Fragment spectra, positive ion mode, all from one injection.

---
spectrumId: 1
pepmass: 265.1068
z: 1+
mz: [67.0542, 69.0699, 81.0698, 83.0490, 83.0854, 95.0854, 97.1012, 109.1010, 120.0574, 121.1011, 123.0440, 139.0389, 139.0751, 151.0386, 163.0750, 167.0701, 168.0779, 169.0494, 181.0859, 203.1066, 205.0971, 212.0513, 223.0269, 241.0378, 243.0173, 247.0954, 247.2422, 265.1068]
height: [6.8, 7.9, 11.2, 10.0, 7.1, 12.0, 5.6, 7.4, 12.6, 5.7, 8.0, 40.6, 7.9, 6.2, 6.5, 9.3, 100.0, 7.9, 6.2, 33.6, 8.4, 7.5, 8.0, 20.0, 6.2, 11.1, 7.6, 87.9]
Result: Composition C14H17O5+; not identified further. (p = 1.00). RT 0.7 min.
Peak formulas, by exact mass: 265.1068 = C14H17O5+ (precursor); 247.0954 = C14H15O4+ (H2O lost); 203.1066 = C13H15O2+ (CH2O3 lost); 181.0859 = C10H13O3+ (C4H4O2 lost); 169.0494 = C8H9O4+ (C6H8O lost); 168.0779 = C9H12O3+•; 167.0701 = C9H11O3+ (C5H6O2 lost); 163.0750 = C10H11O2+; 151.0386 = C8H7O3+; 139.0751 = C8H11O2+; 139.0389 = C7H7O3+; 123.0440 = C7H7O2+; 121.1011 = C9H13+; 120.0574 = C8H8O+•; 109.1010 = C8H13+; 97.1012 = C7H13+; 95.0854 = C7H11+; 83.0854 = C6H11+; 83.0490 = C5H7O+; 81.0698 = C6H9+; 69.0699 = C5H9+; 67.0542 = C5H7+

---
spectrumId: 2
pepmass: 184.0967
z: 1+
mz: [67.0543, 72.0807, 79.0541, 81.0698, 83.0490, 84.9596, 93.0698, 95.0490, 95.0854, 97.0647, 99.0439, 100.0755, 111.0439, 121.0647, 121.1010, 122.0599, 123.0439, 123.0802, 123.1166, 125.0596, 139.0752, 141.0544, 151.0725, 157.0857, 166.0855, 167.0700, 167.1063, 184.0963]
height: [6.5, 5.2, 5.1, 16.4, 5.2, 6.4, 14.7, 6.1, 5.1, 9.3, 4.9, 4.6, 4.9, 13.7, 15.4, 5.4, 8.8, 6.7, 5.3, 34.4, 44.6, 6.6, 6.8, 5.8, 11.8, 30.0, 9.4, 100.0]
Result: Likely formula C9H13NO3 ([M+H]+, ion C9H14NO3+). (p = 0.92). RT 0.8 min.
Ranked candidates for C9H13NO3 [M+H]+: 3-Aipta, CC(=O)C1=C(O)C(C(C)C)NC1=O: 20%; something else: 80%
Peak formulas, by exact mass: 184.0963 = C9H14NO3+ (precursor); 167.0700 = C9H11O3+ (NH3 lost); 166.0855 = C9H12NO2+ (H2O lost); 157.0857 = C8H13O3+ (HCN lost); 141.0544 = C7H9O3+ (C2H5N lost); 139.0752 = C8H11O2+ (CH3NO lost); 125.0596 = C7H9O2+ (C2H5NO lost); 123.0802 = C8H11O+ (CH3NO2 lost); 123.0439 = C7H7O2+ (C2H7NO lost); 122.0599 = C7H8NO+ (C2H6O2 lost); 121.0647 = C8H9O+ (CH5NO2 lost); 111.0439 = C6H7O2+ (C3H7NO lost); 100.0755 = C5H10NO+ (C4H4O2 lost); 99.0439 = C5H7O2+ (C4H7NO lost); 97.0647 = C6H9O+ (C3H5NO2 lost); 95.0854 = C7H11+ (C2H3NO3 lost); 95.0490 = C6H7O+ (C3H7NO2 lost); 93.0698 = C7H9+ (C2H5NO3 lost); 83.0490 = C5H7O+; 81.0698 = C6H9+; 79.0541 = C6H7+; 72.0807 = C4H10N+; 67.0543 = C5H7+

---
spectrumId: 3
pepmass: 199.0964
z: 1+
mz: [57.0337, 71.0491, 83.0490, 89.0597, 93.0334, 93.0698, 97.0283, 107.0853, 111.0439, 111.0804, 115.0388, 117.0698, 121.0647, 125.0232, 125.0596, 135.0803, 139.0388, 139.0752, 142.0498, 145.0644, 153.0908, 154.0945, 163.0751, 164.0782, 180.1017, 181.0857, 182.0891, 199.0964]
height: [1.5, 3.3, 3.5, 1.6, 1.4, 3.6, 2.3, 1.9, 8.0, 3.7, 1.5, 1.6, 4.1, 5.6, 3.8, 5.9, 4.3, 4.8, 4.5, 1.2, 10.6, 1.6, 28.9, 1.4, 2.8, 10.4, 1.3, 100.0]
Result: Composition C10H15O4+; not identified further. (p = 1.00). RT 0.9 min.
Peak formulas, by exact mass: 199.0964 = C10H15O4+ (precursor); 181.0857 = C10H13O3+ (H2O lost); 163.0751 = C10H11O2+ (2 H2O lost); 153.0908 = C9H13O2+ (CH2O2 lost); 145.0644 = C10H9O+ (3 H2O lost); 139.0752 = C8H11O2+ (C2H4O2 lost); 139.0388 = C7H7O3+ (C3H8O lost); 135.0803 = C9H11O+ (CH2O2 + H2O lost); 125.0596 = C7H9O2+ (C3H6O2 lost); 125.0232 = C6H5O3+ (C4H10O lost); 121.0647 = C8H9O+ (C2H6O3 lost); 117.0698 = C9H9+ (CH6O4 lost); 115.0388 = C5H7O3+ (C5H8O lost); 111.0804 = C7H11O+ (C3H4O3 lost); 111.0439 = C6H7O2+ (C4H8O2 lost); 107.0853 = C8H11+ (C2H4O4 lost); 97.0283 = C5H5O2+; 93.0698 = C7H9+; 93.0334 = C6H5O+; 89.0597 = C4H9O2+; 83.0490 = C5H7O+; 71.0491 = C4H7O+; 57.0337 = C3H5O+

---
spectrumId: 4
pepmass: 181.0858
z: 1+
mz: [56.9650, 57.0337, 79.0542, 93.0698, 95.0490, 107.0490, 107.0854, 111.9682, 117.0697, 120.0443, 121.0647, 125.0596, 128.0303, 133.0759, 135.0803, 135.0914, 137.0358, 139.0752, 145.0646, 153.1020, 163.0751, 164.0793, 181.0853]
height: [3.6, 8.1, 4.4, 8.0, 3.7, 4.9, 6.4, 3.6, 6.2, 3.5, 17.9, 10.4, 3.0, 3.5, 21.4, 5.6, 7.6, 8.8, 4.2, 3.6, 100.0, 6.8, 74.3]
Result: Composition C10H13O3+; not identified further. (p = 1.00). RT 0.9 min.
Peak formulas, by exact mass: 181.0853 = C10H13O3+ (precursor); 163.0751 = C10H11O2+ (H2O lost); 145.0646 = C10H9O+ (2 H2O lost); 139.0752 = C8H11O2+ (C2H2O lost); 135.0803 = C9H11O+ (CH2O2 lost); 125.0596 = C7H9O2+ (C3H4O lost); 121.0647 = C8H9O+ (C2H4O2 lost); 117.0697 = C9H9+ (CH2O2 + H2O lost); 107.0854 = C8H11+ (C2H2O3 lost); 107.0490 = C7H7O+ (C3H6O2 lost); 93.0698 = C7H9+ (C3H4O3 lost); 79.0542 = C6H7+; 57.0337 = C3H5O+

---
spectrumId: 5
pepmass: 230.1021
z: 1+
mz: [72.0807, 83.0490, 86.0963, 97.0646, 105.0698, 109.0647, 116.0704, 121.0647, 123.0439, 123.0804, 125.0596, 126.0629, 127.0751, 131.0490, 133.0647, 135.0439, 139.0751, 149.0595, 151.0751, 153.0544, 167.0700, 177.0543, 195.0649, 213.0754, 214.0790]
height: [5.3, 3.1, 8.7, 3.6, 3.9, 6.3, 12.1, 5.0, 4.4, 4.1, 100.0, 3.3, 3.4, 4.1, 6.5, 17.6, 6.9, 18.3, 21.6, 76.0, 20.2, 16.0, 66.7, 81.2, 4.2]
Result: Composition C10H16NO5+; not identified further. (p = 1.00). RT 1.0 min.
Peak formulas, by exact mass: 213.0754 = C10H13O5+ (NH3 lost); 195.0649 = C10H11O4+ (H2O + NH3 lost); 177.0543 = C10H9O3+ (2 H2O + NH3 lost); 167.0700 = C9H11O3+ (CH5NO2 lost); 153.0544 = C8H9O3+ (C2H7NO2 lost); 151.0751 = C9H11O2+ (CH5NO3 lost); 149.0595 = C9H9O2+ (CH7NO3 lost); 139.0751 = C8H11O2+ (C2H5NO3 lost); 135.0439 = C8H7O2+ (C2H9NO3 lost); 133.0647 = C9H9O+ (CH7NO4 lost); 131.0490 = C9H7O+ (CH9NO4 lost); 125.0596 = C7H9O2+; 123.0804 = C8H11O+; 123.0439 = C7H7O2+; 121.0647 = C8H9O+; 109.0647 = C7H9O+

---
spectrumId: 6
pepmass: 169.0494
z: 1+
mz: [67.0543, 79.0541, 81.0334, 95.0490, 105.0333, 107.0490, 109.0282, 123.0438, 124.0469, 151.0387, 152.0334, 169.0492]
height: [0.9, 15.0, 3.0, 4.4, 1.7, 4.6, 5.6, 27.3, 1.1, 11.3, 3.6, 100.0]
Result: Composition C8H9O4+; not identified further. (p = 1.00). RT 1.0 min.
Peak formulas, by exact mass: 169.0492 = C8H9O4+ (precursor); 151.0387 = C8H7O3+ (H2O lost); 123.0438 = C7H7O2+ (CH2O2 lost); 109.0282 = C6H5O2+ (C2H4O2 lost); 107.0490 = C7H7O+ (CH2O3 lost); 105.0333 = C7H5O+ (CH2O2 + H2O lost); 95.0490 = C6H7O+ (C2H2O3 lost); 81.0334 = C5H5O+ (C3H4O3 lost); 79.0541 = C6H7+ (C2H2O4 lost)

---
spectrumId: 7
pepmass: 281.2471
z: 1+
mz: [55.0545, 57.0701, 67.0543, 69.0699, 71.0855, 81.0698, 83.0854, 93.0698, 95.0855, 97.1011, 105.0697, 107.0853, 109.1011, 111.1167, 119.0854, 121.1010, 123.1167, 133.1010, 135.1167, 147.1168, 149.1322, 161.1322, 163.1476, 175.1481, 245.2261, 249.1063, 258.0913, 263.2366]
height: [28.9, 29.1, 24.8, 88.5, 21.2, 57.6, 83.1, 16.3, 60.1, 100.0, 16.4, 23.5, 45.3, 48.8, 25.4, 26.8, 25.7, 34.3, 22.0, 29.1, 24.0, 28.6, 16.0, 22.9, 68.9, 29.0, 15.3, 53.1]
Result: Composition C18H33O2+; not identified further. (p = 1.00). RT 1.0 min.
Peak formulas, by exact mass: 263.2366 = C18H31O+ (H2O lost); 245.2261 = C18H29+ (2 H2O lost); 163.1476 = C12H19+; 149.1322 = C11H17+; 147.1168 = C11H15+; 135.1167 = C10H15+; 133.1010 = C10H13+; 123.1167 = C9H15+; 121.1010 = C9H13+; 119.0854 = C9H11+; 111.1167 = C8H15+; 109.1011 = C8H13+; 107.0853 = C8H11+; 105.0697 = C8H9+; 97.1011 = C7H13+; 95.0855 = C7H11+; 93.0698 = C7H9+; 83.0854 = C6H11+; 81.0698 = C6H9+; 71.0855 = C5H11+; 69.0699 = C5H9+; 67.0543 = C5H7+; 57.0701 = C4H9+; 55.0545 = C4H7+

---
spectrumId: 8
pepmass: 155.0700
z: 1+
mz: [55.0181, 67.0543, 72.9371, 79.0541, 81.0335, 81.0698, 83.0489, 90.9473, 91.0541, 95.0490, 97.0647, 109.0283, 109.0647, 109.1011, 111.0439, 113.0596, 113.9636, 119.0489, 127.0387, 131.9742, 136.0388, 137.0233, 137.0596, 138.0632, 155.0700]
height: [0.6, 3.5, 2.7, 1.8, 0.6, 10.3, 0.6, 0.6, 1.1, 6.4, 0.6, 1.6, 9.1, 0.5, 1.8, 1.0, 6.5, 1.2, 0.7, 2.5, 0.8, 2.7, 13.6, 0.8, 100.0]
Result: Composition C8H11O3+; not identified further. (p = 0.99). RT 1.0 min.
Peak formulas, by exact mass: 155.0700 = C8H11O3+ (precursor); 137.0596 = C8H9O2+ (H2O lost); 127.0387 = C6H7O3+ (C2H4 lost); 119.0489 = C8H7O+ (2 H2O lost); 113.0596 = C6H9O2+ (C2H2O lost); 111.0439 = C6H7O2+ (C2H4O lost); 109.0647 = C7H9O+ (CH2O2 lost); 109.0283 = C6H5O2+ (C2H6O lost); 97.0647 = C6H9O+ (C2H2O2 lost); 95.0490 = C6H7O+ (C2H4O2 lost); 91.0541 = C7H7+ (CH2O2 + H2O lost); 83.0489 = C5H7O+ (C3H4O2 lost); 81.0698 = C6H9+ (C2H2O3 lost); 81.0335 = C5H5O+ (C3H6O2 lost); 79.0541 = C6H7+ (C2H4O3 lost); 67.0543 = C5H7+ (C3H4O3 lost); 55.0181 = C3H3O+

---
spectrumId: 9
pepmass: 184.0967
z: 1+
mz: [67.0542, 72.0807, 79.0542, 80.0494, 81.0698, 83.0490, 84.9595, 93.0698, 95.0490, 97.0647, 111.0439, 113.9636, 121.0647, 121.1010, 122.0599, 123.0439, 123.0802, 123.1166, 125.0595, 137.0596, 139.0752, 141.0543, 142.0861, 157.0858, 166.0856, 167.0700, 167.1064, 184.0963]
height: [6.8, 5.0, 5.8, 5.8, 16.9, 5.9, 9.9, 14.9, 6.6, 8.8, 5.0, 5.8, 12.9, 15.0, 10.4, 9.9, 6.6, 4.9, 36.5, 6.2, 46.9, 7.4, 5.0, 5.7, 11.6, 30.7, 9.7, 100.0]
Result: Likely formula C9H13NO3 ([M+H]+, ion C9H14NO3+). (p = 0.92). RT 1.0 min.
Ranked candidates for C9H13NO3 [M+H]+: 3-Aipta, CC(=O)C1=C(O)C(C(C)C)NC1=O: 20%; something else: 80%
Peak formulas, by exact mass: 184.0963 = C9H14NO3+ (precursor); 167.0700 = C9H11O3+ (NH3 lost); 166.0856 = C9H12NO2+ (H2O lost); 157.0858 = C8H13O3+ (HCN lost); 142.0861 = C7H12NO2+ (C2H2O lost); 141.0543 = C7H9O3+ (C2H5N lost); 139.0752 = C8H11O2+ (CH3NO lost); 137.0596 = C8H9O2+ (CH5NO lost); 125.0595 = C7H9O2+ (C2H5NO lost); 123.0802 = C8H11O+ (CH3NO2 lost); 123.0439 = C7H7O2+ (C2H7NO lost); 122.0599 = C7H8NO+ (C2H6O2 lost); 121.0647 = C8H9O+ (CH5NO2 lost); 111.0439 = C6H7O2+ (C3H7NO lost); 97.0647 = C6H9O+ (C3H5NO2 lost); 95.0490 = C6H7O+ (C3H7NO2 lost); 93.0698 = C7H9+ (C2H5NO3 lost); 83.0490 = C5H7O+; 81.0698 = C6H9+; 80.0494 = C5H6N+; 79.0542 = C6H7+; 72.0807 = C4H10N+; 67.0542 = C5H7+

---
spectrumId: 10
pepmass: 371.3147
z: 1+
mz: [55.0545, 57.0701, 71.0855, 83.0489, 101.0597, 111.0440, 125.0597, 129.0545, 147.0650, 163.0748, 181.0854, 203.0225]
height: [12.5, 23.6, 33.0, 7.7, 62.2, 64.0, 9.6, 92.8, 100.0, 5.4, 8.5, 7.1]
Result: Level 3: C22H42O4 | [M+H]+ | Di(2-ethylhexyl) adipate or isomer | CCCCC(CC)COC(=O)CCCCC(=O)OCC(CC)CCCC. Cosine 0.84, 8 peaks. RT 1.0 min.
Peak formulas, by exact mass: 147.0650 = C6H11O4+; 129.0545 = C6H9O3+; 111.0440 = C6H7O2+; 101.0597 = C5H9O2+; 83.0489 = C5H7O+; 71.0855 = C5H11+; 57.0701 = C4H9+; 55.0545 = C4H7+

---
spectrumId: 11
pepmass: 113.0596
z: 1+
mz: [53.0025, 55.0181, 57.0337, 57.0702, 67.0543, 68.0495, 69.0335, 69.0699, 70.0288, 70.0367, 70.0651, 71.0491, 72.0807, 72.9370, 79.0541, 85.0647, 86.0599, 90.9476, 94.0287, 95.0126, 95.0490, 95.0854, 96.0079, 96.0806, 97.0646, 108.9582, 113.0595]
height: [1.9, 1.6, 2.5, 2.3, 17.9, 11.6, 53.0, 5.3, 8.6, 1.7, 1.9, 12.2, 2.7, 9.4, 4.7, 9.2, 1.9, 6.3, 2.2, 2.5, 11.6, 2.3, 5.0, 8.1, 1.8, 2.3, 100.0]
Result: Composition C6H9O2+; not identified further. May be an in-source fragment. (p = 1.00). RT 1.0 min.
Peak formulas, by exact mass: 113.0595 = C6H9O2+ (precursor); 95.0490 = C6H7O+ (H2O lost); 85.0647 = C5H9O+ (CO lost); 71.0491 = C4H7O+ (C2H2O lost); 69.0699 = C5H9+ (CO2 lost); 69.0335 = C4H5O+ (C2H4O lost); 67.0543 = C5H7+ (CH2O2 lost); 57.0702 = C4H9+ (C2O2 lost); 57.0337 = C3H5O+ (C3H4O lost)

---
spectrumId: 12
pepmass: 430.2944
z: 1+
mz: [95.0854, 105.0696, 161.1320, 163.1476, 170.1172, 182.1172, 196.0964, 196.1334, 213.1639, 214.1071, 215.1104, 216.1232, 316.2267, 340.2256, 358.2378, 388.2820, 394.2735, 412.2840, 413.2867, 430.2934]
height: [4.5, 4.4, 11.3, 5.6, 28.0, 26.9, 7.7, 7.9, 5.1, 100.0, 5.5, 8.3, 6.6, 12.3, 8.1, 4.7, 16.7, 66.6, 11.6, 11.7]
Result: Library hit: CCC(C)c1c(O)c(C(=O)C2C3C(C)CC(C)CC3C=CC2C2(C)OC2C)c(O)n1C; C26H39NO4; [M+H]+. Isomers are not excluded. RT 1.1 min.
Peak formulas, by exact mass: 430.2934 = C26H40NO4+ (precursor); 412.2840 = C26H38NO3+ (H2O lost); 394.2735 = C26H36NO2+ (2 H2O lost); 358.2378 = C22H32NO3+ (C4H8O lost); 340.2256 = C22H30NO2+ (C4H10O2 lost); 316.2267 = C20H30NO2+; 214.1071 = C10H16NO4+; 213.1639 = C16H21+; 196.1334 = C11H18NO2+; 196.0964 = C10H14NO3+; 182.1172 = C10H16NO2+; 170.1172 = C9H16NO2+; 163.1476 = C12H19+; 161.1320 = C12H17+; 105.0696 = C8H9+; 95.0854 = C7H11+

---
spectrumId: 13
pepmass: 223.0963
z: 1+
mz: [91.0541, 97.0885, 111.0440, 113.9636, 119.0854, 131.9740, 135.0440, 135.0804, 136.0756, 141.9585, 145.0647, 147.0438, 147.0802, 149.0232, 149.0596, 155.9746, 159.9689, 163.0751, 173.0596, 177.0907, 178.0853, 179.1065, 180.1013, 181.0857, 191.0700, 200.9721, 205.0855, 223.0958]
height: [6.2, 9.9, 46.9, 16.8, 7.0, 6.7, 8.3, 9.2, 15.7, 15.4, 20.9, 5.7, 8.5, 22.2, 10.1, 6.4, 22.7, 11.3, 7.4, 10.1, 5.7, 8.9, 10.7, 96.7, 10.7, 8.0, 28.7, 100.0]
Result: Likely formula C12H14O4 ([M+H]+, ion C12H15O4+). (p = 0.88). RT 1.1 min.
Peak formulas, by exact mass: 223.0958 = C12H15O4+ (precursor); 205.0855 = C12H13O3+ (H2O lost); 191.0700 = C11H11O3+ (CH4O lost); 181.0857 = C10H13O3+ (C2H2O lost); 179.1065 = C11H15O2+ (CO2 lost); 177.0907 = C11H13O2+ (CH2O2 lost); 173.0596 = C11H9O2+ (CH6O2 lost); 163.0751 = C10H11O2+ (C2H4O2 lost); 149.0596 = C9H9O2+ (C3H6O2 lost); 149.0232 = C8H5O3+ (C4H10O lost); 147.0802 = C10H11O+ (C2H4O3 lost); 147.0438 = C9H7O2+ (C3H8O2 lost); 145.0647 = C10H9O+ (C2H6O3 lost); 135.0804 = C9H11O+ (C3H4O3 lost); 135.0440 = C8H7O2+ (C4H8O2 lost); 119.0854 = C9H11+; 111.0440 = C6H7O2+; 91.0541 = C7H7+

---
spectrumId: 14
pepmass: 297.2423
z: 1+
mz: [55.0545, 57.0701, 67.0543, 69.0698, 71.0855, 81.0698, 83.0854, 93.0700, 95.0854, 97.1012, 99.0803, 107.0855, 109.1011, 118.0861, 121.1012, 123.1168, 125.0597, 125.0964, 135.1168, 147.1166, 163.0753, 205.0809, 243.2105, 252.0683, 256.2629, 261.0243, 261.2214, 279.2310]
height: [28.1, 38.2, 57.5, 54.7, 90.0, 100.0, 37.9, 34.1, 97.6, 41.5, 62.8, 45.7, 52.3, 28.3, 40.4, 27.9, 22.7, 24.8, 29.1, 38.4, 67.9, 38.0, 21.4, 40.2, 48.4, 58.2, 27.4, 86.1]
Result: Composition C18H33O3+; not identified further. (p = 1.00). RT 1.1 min.
Peak formulas, by exact mass: 279.2310 = C18H31O2+ (H2O lost); 261.2214 = C18H29O+ (2 H2O lost); 243.2105 = C18H27+ (3 H2O lost); 147.1166 = C11H15+; 135.1168 = C10H15+; 125.0964 = C8H13O+; 125.0597 = C7H9O2+; 123.1168 = C9H15+; 121.1012 = C9H13+; 109.1011 = C8H13+; 107.0855 = C8H11+; 99.0803 = C6H11O+; 97.1012 = C7H13+; 95.0854 = C7H11+; 93.0700 = C7H9+; 83.0854 = C6H11+; 81.0698 = C6H9+; 71.0855 = C5H11+; 69.0698 = C5H9+; 67.0543 = C5H7+; 57.0701 = C4H9+; 55.0545 = C4H7+

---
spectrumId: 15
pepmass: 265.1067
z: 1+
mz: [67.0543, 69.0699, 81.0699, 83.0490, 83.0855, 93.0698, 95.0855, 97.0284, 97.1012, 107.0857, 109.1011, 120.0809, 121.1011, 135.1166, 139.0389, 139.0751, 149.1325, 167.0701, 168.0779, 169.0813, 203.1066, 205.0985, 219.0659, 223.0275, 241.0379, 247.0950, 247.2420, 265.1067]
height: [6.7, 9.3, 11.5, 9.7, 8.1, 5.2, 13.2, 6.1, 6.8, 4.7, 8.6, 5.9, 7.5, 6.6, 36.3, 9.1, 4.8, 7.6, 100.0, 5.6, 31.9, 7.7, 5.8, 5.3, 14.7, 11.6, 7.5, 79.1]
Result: Composition C14H17O5+; not identified further. (p = 1.00). RT 1.1 min.
Peak formulas, by exact mass: 265.1067 = C14H17O5+ (precursor); 219.0659 = C12H11O4+ (C2H6O lost); 203.1066 = C13H15O2+ (CH2O3 lost); 168.0779 = C9H12O3+•; 167.0701 = C9H11O3+ (C5H6O2 lost); 149.1325 = C11H17+; 139.0751 = C8H11O2+; 139.0389 = C7H7O3+; 135.1166 = C10H15+; 121.1011 = C9H13+; 109.1011 = C8H13+; 107.0857 = C8H11+; 97.1012 = C7H13+; 97.0284 = C5H5O2+; 95.0855 = C7H11+; 93.0698 = C7H9+; 83.0855 = C6H11+; 83.0490 = C5H7O+; 81.0699 = C6H9+; 69.0699 = C5H9+; 67.0543 = C5H7+

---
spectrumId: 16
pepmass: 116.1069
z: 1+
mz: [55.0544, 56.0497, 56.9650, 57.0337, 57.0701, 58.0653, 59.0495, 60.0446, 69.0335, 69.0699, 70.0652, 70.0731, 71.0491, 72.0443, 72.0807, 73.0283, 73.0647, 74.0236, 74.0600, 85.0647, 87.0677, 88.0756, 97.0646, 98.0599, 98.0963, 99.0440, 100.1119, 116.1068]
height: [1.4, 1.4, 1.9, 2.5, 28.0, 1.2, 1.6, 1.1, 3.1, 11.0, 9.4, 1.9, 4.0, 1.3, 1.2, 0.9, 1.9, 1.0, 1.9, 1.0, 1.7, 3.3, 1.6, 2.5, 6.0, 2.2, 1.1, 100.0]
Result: Composition C6H14NO+; not identified further. (p = 1.00). RT 1.1 min.
Peak formulas, by exact mass: 116.1068 = C6H14NO+ (precursor); 98.0963 = C6H12N+ (H2O lost); 88.0756 = C4H10NO+ (C2H4 lost); 74.0600 = C3H8NO+ (C3H6 lost); 73.0647 = C4H9O+ (C2H5N lost); 72.0807 = C4H10N+ (C2H4O lost); 72.0443 = C3H6NO+ (C3H8 lost); 71.0491 = C4H7O+ (C2H7N lost); 70.0652 = C4H8N+ (C2H6O lost); 69.0699 = C5H9+ (CH5NO lost); 59.0495 = C3H7O+ (C3H7N lost); 58.0653 = C3H8N+ (C3H6O lost); 57.0701 = C4H9+ (C2H5NO lost); 57.0337 = C3H5O+ (C3H9N lost); 56.0497 = C3H6N+ (C3H8O lost); 55.0544 = C4H7+ (C2H7NO lost)

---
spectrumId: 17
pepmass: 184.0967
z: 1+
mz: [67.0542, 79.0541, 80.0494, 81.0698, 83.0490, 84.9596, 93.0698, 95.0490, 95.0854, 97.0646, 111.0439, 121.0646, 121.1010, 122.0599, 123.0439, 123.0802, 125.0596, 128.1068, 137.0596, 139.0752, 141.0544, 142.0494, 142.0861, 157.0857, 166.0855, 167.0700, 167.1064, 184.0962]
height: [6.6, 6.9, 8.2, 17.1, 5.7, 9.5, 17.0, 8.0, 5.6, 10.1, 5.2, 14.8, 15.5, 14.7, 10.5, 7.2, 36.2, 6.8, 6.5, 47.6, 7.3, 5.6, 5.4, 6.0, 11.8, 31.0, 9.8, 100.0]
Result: Likely formula C9H13NO3 ([M+H]+, ion C9H14NO3+). (p = 0.91). RT 1.2 min.
Ranked candidates for C9H13NO3 [M+H]+: 3-Aipta, CC(=O)C1=C(O)C(C(C)C)NC1=O: 19%; something else: 81%
Peak formulas, by exact mass: 184.0962 = C9H14NO3+ (precursor); 167.0700 = C9H11O3+ (NH3 lost); 166.0855 = C9H12NO2+ (H2O lost); 157.0857 = C8H13O3+ (HCN lost); 142.0861 = C7H12NO2+ (C2H2O lost); 142.0494 = C6H8NO3+ (C3H6 lost); 141.0544 = C7H9O3+ (C2H5N lost); 139.0752 = C8H11O2+ (CH3NO lost); 137.0596 = C8H9O2+ (CH5NO lost); 128.1068 = C7H14NO+ (C2O2 lost); 125.0596 = C7H9O2+ (C2H5NO lost); 123.0802 = C8H11O+ (CH3NO2 lost); 123.0439 = C7H7O2+ (C2H7NO lost); 122.0599 = C7H8NO+ (C2H6O2 lost); 121.0646 = C8H9O+ (CH5NO2 lost); 111.0439 = C6H7O2+ (C3H7NO lost); 97.0646 = C6H9O+ (C3H5NO2 lost); 95.0854 = C7H11+ (C2H3NO3 lost); 95.0490 = C6H7O+ (C3H7NO2 lost); 93.0698 = C7H9+ (C2H5NO3 lost); 83.0490 = C5H7O+; 81.0698 = C6H9+; 80.0494 = C5H6N+; 79.0541 = C6H7+; 67.0542 = C5H7+

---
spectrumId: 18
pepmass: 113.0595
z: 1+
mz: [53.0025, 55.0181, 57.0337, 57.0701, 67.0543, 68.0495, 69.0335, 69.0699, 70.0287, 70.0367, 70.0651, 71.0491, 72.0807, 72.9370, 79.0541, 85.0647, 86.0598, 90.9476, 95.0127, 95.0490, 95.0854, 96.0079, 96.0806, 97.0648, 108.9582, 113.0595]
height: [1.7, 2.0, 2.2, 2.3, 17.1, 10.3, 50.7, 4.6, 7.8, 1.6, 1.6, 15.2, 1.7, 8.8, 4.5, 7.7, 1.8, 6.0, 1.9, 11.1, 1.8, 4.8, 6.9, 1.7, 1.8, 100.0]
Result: Composition C6H9O2+; not identified further. (p = 1.00). RT 1.2 min.
Ranked candidates for C6H10O3 [M+H-H2O]+: (Hydroxyethyl)methacrylate, C=C(C)C(=O)OCCO: 14%; something else: 86%
Peak formulas, by exact mass: 113.0595 = C6H9O2+ (precursor); 95.0490 = C6H7O+ (H2O lost); 85.0647 = C5H9O+ (CO lost); 71.0491 = C4H7O+ (C2H2O lost); 69.0699 = C5H9+ (CO2 lost); 69.0335 = C4H5O+ (C2H4O lost); 67.0543 = C5H7+ (CH2O2 lost); 57.0701 = C4H9+ (C2O2 lost); 57.0337 = C3H5O+ (C3H4O lost)

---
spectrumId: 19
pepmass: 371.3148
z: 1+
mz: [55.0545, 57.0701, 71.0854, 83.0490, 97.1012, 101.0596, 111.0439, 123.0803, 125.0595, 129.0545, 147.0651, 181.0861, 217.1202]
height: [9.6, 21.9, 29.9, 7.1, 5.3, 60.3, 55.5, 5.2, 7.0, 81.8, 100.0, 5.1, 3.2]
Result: Level 2: Di(2-ethylhexyl) adipate | C22H42O4 | [M+H]+ | CCCCC(CC)COC(=O)CCCCC(=O)OCC(CC)CCCC. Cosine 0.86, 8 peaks. RT 1.2 min.
Peak formulas, by exact mass: 147.0651 = C6H11O4+; 129.0545 = C6H9O3+; 111.0439 = C6H7O2+; 101.0596 = C5H9O2+; 83.0490 = C5H7O+; 71.0854 = C5H11+; 57.0701 = C4H9+; 55.0545 = C4H7+

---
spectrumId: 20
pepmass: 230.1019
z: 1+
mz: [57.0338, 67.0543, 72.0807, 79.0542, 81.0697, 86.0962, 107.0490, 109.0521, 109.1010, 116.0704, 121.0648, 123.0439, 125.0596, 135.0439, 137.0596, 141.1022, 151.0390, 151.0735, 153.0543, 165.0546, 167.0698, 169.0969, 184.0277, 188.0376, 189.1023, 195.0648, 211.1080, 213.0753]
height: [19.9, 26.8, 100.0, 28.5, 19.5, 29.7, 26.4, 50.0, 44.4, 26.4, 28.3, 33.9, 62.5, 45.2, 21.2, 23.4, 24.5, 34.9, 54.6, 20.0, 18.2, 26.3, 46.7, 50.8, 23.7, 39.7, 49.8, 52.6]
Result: Composition C10H16NO5+; not identified further. (p = 1.00). RT 1.2 min.
Peak formulas, by exact mass: 213.0753 = C10H13O5+ (NH3 lost); 195.0648 = C10H11O4+ (H2O + NH3 lost); 167.0698 = C9H11O3+ (CH5NO2 lost); 165.0546 = C9H9O3+ (CH7NO2 lost); 153.0543 = C8H9O3+ (C2H7NO2 lost); 151.0390 = C8H7O3+ (C2H9NO2 lost); 137.0596 = C8H9O2+ (C2H7NO3 lost); 135.0439 = C8H7O2+ (C2H9NO3 lost); 125.0596 = C7H9O2+; 123.0439 = C7H7O2+; 121.0648 = C8H9O+; 109.1010 = C8H13+; 107.0490 = C7H7O+; 81.0697 = C6H9+; 79.0542 = C6H7+; 67.0543 = C5H7+; 57.0338 = C3H5O+

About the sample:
Source: Alternaria
Acquired on: Q Exactive
This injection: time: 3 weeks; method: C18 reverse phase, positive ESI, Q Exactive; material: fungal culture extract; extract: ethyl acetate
Data set: Chemical and Genetic Fungal Diversity
MassIVE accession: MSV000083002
